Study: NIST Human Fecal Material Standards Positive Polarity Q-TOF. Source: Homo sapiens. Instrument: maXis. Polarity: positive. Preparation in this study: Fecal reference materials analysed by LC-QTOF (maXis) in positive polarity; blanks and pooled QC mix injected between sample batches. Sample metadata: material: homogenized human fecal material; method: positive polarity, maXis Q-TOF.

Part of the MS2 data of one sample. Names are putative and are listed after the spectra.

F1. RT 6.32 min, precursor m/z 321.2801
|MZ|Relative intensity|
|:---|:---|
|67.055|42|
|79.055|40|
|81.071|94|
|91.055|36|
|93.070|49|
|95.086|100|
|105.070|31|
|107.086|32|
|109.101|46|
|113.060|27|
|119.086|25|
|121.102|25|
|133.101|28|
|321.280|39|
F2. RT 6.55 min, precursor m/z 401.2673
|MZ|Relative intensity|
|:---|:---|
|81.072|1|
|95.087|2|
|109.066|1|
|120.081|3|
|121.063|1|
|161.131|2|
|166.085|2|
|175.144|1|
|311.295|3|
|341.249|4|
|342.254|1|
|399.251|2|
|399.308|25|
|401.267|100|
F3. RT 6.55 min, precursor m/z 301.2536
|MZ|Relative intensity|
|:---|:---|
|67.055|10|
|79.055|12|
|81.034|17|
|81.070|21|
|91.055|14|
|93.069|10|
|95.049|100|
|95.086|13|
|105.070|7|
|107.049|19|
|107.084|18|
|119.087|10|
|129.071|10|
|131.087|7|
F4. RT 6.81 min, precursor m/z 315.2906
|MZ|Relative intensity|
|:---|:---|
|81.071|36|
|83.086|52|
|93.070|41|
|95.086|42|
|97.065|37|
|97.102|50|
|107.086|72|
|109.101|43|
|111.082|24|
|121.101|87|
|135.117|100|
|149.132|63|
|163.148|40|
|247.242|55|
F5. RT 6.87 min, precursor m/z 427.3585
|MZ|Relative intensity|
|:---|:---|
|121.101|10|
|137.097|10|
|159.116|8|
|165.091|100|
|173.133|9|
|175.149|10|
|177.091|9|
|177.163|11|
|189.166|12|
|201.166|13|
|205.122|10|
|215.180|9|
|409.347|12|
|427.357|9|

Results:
F1 (321.2801): Ion C21H37O2+, likely [M+H]+ of C21H36O2; structure open.
Assigned peaks: 67.055 C5H7+; 79.055 C6H7+; 81.071 C6H9+; 91.055 C7H7+; 93.070 C7H9+; 95.086 C7H11+; 105.070 C8H9+; 107.086 C8H11+; 109.101 C8H13+; 113.060 C6H9O2+; 119.086 C9H11+; 121.102 C9H13+; 133.101 C10H13+; 321.280 C21H37O2+ precursor
F2 (401.2673): Unknown.
F3 (301.2536): Ion formula C21H33O+; adduct and structure open.
Assigned peaks: 67.055 C5H7+; 79.055 C6H7+; 81.034 C5H5O+; 81.070 C6H9+; 91.055 C7H7+; 95.049 C6H7O+; 95.086 C7H11+; 105.070 C8H9+; 107.049 C7H7O+; 129.071 C10H9+
Structure candidates, most likely first: 2-[(1E,8Z,11Z)-heptadeca-1,8,11-trienyl]furan, CCCCCC=CCC=CCCCCCC=Cc1ccco1 as [M+H]+, p=44%; 1,4-Epoxy-16-hydroxyheneicos-1,3,12,14-tetraene, CCCCCC(O)C=CC=CCCCCCCCc1ccco1 as [M+H-H2O]+, p=9%; none of these, p=47%
F4 (315.2906): Ion C19H39O3+, likely [M+H]+ of C19H38O3; structure open. Class: Fatty Acyls.
Assigned peaks: 83.086 C6H11+; 93.070 C7H9+; 95.086 C7H11+; 97.065 C6H9O+; 97.102 C7H13+; 107.086 C8H11+; 109.101 C8H13+; 121.101 C9H13+; 135.117 C10H15+; 149.132 C11H17+; 163.148 C12H19+; 247.242 C18H31+ (loss of CH8O3)
F5 (427.3585): Ion formula C29H47O2+; adduct and structure open.
Assigned peaks: 121.101 C9H13+; 137.097 C9H13O+; 159.116 C12H15+; 165.091 C10H13O2+; 173.133 C13H17+; 175.149 C13H19+; 177.091 C11H13O2+; 177.163 C13H21+; 215.180 C16H23+; 409.347 C29H45O+ (loss of H2O); 427.357 C29H47O2+ precursor
